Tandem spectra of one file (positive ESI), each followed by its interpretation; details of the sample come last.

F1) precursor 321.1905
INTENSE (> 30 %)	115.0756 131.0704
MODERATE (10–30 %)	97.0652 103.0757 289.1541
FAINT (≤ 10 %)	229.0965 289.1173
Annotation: The ion is C15H29O7+. Another ion of the same compound would help confirm this. Confidence 0.94. Retention 5.5 min.
Peaks:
- 97.0652 C6H9O+
- 103.0757 C5H11O2+
- 115.0756 C6H11O2+
- 131.0704 C6H11O3+

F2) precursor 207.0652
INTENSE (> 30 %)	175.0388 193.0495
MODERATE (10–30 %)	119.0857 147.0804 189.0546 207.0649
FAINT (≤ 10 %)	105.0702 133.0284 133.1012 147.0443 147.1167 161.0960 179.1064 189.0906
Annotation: Ion C11H11O4+, likely [M+H]+ of C11H10O4; structure open. Confidence 0.96. Retention 5.7 min.
Chance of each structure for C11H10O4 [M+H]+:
- methyl 2-(3-oxo-1H-2-benzofuran-1-yl)acetate, COC(=O)CC1OC(=O)c2ccccc21, p=12%
- not listed, p=88%
Peaks:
- 105.0702 C8H9+
- 119.0857 C9H11+
- 133.0284 C8H5O2+
- 147.0443 C9H7O2+
- 175.0388 C10H7O3+
- 189.0546 C11H9O3+
- 193.0495 C10H9O4+
- 207.0649 C11H11O4+ precursor

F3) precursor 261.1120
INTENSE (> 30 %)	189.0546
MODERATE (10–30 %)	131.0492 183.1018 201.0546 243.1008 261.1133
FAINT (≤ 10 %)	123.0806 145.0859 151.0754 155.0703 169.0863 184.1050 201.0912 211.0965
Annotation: The ion is C15H17O4+. Likely class: Coumarins and derivatives. Confidence 1.00. Retention 5.7 min.
Chance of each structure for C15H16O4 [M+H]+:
- Isomeranzin, COc1ccc2ccc(=O)oc2c1CC(=O)C(C)C, p=11%
- Micromarin F, COc1ccc2ccc(=O)oc2c1CC=C(C)CO, p=5%
- not listed, p=84%
Peaks:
- 123.0806 C8H11O+
- 131.0492 C9H7O+
- 145.0859 C7H13O3+
- 151.0754 C9H11O2+
- 155.0703 C8H11O3+
- 169.0863 C9H13O3+
- 189.0546 C11H9O3+
- 201.0546 C12H9O3+
- 201.0912 C13H13O2+
- 211.0965 C11H15O4+
- 261.1133 C15H17O4+ precursor

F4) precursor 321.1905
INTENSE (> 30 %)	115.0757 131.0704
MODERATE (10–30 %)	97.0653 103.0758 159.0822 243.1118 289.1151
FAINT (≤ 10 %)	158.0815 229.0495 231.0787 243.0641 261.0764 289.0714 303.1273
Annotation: The ion is C15H29O7+. Another ion of the same compound would help confirm this. Confidence 0.93. Retention 5.7 min.
Peaks:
- 97.0653 C6H9O+
- 103.0758 C5H11O2+
- 115.0757 C6H11O2+
- 131.0704 C6H11O3+

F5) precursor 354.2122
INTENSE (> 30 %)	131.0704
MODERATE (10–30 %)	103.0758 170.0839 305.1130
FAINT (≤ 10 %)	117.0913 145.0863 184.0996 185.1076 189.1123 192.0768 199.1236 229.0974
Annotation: Ion C15H32NO8+, likely [M+NH4]+ of C15H28O8; structure open. Confidence 0.93. Retention 5.8 min.
Peaks:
- 103.0758 C5H11O2+
- 117.0913 C6H13O2+
- 131.0704 C6H11O3+
- 145.0863 C7H13O3+
- 189.1123 C9H17O4+

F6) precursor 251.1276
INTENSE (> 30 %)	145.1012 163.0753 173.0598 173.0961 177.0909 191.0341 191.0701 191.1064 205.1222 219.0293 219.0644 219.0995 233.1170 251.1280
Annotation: The ion is C14H19O4+. Confidence 0.99. Retention 5.6 min.
Chance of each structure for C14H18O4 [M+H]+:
- Penicillone A, CC1C2CCC(=O)C3C(=O)C1(C)C(=O)C(C)(O)C32, p=6%
- CCC12CCC(=O)C(CCC(=O)O)=C1CCC2=O, p=4%
- not listed, p=90%
Peaks:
- 145.1012 C11H13+
- 163.0753 C10H11O2+
- 173.0598 C11H9O2+
- 173.0961 C12H13O+
- 177.0909 C11H13O2+
- 191.0701 C11H11O3+
- 191.1064 C12H15O2+
- 205.1222 C13H17O2+
- 233.1170 C14H17O3+
- 251.1280 C14H19O4+ precursor

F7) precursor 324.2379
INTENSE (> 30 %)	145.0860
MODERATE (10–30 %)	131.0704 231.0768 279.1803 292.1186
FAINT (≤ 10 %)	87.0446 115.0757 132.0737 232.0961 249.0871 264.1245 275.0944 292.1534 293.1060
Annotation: Ion C15H34NO6+, likely [M+NH4]+ of C15H30O6; structure open. Confidence 0.98. Retention 5.9 min.
Peaks:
- 87.0446 C4H7O2+
- 115.0757 C6H11O2+
- 131.0704 C6H11O3+
- 145.0860 C7H13O3+
- 279.1803 C13H27O6+

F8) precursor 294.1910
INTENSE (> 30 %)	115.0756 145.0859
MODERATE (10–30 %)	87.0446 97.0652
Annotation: Ion C13H28NO6+, likely [M+NH4]+ of C13H24O6; structure open. Confidence 0.97. Retention 5.8 min.
Peaks:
- 87.0446 C4H7O2+
- 97.0652 C6H9O+
- 115.0756 C6H11O2+
- 145.0859 C7H13O3+

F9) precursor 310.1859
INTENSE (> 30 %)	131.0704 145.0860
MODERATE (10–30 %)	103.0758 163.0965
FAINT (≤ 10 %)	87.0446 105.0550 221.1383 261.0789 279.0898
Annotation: Ion C13H28NO7+, likely [M+NH4]+ of C13H24O7; structure open. Confidence 0.98. Retention 5.8 min.
Peaks:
- 87.0446 C4H7O2+
- 103.0758 C5H11O2+
- 105.0550 C4H9O3+
- 131.0704 C6H11O3+
- 145.0860 C7H13O3+
- 163.0965 C7H15O4+
- 221.1383 C10H21O5+

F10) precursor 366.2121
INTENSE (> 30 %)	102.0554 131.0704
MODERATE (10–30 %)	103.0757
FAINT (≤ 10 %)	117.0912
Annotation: Tentative composition C16H32NO8+. Confidence 0.80. Retention 5.8 min.
Peaks:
- 102.0554 C4H8NO2+
- 103.0757 C5H11O2+
- 117.0912 C6H13O2+
- 131.0704 C6H11O3+

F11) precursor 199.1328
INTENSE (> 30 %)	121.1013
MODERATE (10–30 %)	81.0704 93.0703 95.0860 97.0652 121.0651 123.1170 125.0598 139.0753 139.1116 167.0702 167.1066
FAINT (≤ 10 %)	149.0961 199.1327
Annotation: The ion is C11H19O3+. Confidence 1.00. Retention 5.7 min.
Peaks:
- 81.0704 C6H9+
- 93.0703 C7H9+
- 95.0860 C7H11+
- 97.0652 C6H9O+
- 121.0651 C8H9O+
- 121.1013 C9H13+
- 123.1170 C9H15+
- 125.0598 C7H9O2+
- 139.0753 C8H11O2+
- 139.1116 C9H15O+
- 149.0961 C10H13O+
- 167.1066 C10H15O2+
- 199.1327 C11H19O3+ precursor

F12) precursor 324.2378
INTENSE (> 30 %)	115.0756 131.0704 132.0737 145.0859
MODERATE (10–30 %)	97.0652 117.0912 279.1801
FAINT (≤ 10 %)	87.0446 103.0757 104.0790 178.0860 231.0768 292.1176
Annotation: Ion C15H34NO6+, likely [M+NH4]+ of C15H30O6; structure open. Confidence 0.93. Retention 5.6 min.
Peaks:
- 87.0446 C4H7O2+
- 97.0652 C6H9O+
- 103.0757 C5H11O2+
- 115.0756 C6H11O2+
- 117.0912 C6H13O2+
- 131.0704 C6H11O3+
- 145.0859 C7H13O3+
- 279.1801 C13H27O6+

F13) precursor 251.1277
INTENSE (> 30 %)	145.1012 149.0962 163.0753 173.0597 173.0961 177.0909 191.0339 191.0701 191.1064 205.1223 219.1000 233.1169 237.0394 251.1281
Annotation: The ion is C14H19O4+. Confidence 1.00. Retention 5.7 min.
Peaks:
- 145.1012 C11H13+
- 149.0962 C10H13O+
- 163.0753 C10H11O2+
- 173.0597 C11H9O2+
- 173.0961 C12H13O+
- 177.0909 C11H13O2+
- 191.0701 C11H11O3+
- 191.1064 C12H15O2+
- 205.1223 C13H17O2+
- 251.1281 C14H19O4+ precursor

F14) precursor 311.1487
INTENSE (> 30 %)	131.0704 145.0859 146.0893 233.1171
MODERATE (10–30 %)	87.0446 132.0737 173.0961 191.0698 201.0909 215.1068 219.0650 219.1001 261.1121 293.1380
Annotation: The ion is C16H23O6+. Confidence 0.99. Retention 5.7 min.
Peaks:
- 87.0446 C4H7O2+
- 131.0704 C6H11O3+
- 145.0859 C7H13O3+
- 173.0961 C12H13O+
- 201.0909 C13H13O2+
- 215.1068 C14H15O2+
- 233.1171 C14H17O3+
- 261.1121 C15H17O4+

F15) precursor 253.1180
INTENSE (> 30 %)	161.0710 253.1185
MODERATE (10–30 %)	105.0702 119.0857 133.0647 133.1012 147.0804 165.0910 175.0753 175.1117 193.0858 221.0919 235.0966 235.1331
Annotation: Ion C12H17N2O4+, likely [M+H]+ of C12H16N2O4; structure open. Confidence 0.96. Retention 5.6 min.
Peaks:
- 105.0702 C8H9+
- 119.0857 C9H11+
- 133.0647 C9H9O+
- 133.1012 C10H13+
- 147.0804 C10H11O+
- 161.0710 C9H9N2O+
- 165.0910 C10H13O2+
- 175.0753 C11H11O2+
- 193.0858 C11H13O3+
- 221.0919 C11H13N2O3+
- 253.1185 C12H17N2O4+ precursor

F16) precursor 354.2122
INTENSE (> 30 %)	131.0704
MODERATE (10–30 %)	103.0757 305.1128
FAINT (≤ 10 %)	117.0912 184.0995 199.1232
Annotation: Ion C15H32NO8+, likely [M+NH4]+ of C15H28O8; structure open. Confidence 0.92. Retention 5.6 min.
Peaks:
- 103.0757 C5H11O2+
- 117.0912 C6H13O2+
- 131.0704 C6H11O3+

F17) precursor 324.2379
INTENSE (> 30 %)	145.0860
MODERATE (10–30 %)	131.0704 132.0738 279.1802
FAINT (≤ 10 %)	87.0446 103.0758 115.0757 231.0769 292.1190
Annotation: Ion C15H34NO6+, likely [M+NH4]+ of C15H30O6; structure open. Confidence 0.98. Retention 5.7 min.
Peaks:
- 87.0446 C4H7O2+
- 103.0758 C5H11O2+
- 115.0757 C6H11O2+
- 131.0704 C6H11O3+
- 145.0860 C7H13O3+
- 279.1802 C13H27O6+

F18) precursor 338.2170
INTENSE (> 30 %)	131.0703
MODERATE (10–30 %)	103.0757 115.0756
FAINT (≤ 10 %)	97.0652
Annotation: Ion C15H32NO7+, likely [M+NH4]+ of C15H28O7; structure open. Confidence 0.93. Retention 5.6 min.
Peaks:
- 97.0652 C6H9O+
- 103.0757 C5H11O2+
- 115.0756 C6H11O2+
- 131.0703 C6H11O3+

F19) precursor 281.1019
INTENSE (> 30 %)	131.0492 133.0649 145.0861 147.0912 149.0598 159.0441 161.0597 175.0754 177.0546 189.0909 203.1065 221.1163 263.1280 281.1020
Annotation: The ion is C14H17O6+. Confidence 0.99. Retention 5.6 min.
Peaks:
- 131.0492 C9H7O+
- 133.0649 C9H9O+
- 145.0861 C7H13O3+
- 149.0598 C9H9O2+
- 159.0441 C10H7O2+
- 161.0597 C10H9O2+
- 175.0754 C11H11O2+
- 177.0546 C10H9O3+
- 189.0909 C12H13O2+
- 203.1065 C13H15O2+
- 281.1020 C14H17O6+ precursor

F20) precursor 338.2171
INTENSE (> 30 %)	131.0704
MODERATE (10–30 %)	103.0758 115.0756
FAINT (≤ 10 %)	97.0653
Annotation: Ion C15H32NO7+, likely [M+NH4]+ of C15H28O7; structure open. Confidence 0.93. Retention 5.7 min.
Peaks:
- 97.0653 C6H9O+
- 103.0758 C5H11O2+
- 115.0756 C6H11O2+
- 131.0704 C6H11O3+

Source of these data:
Source given for the study: environmental samples
Acquired on: Q Exactive
Study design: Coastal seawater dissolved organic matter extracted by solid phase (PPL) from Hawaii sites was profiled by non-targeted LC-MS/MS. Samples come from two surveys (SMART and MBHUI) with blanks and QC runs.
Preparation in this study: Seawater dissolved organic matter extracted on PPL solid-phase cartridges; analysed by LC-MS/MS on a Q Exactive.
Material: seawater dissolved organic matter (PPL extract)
Extract: PPL solid phase extraction
Setting: coastal survey (MBHUI)
Project: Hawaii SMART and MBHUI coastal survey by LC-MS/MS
Tags: DOM, Hawaii, Non-targeted LC-MS/MS
MassIVE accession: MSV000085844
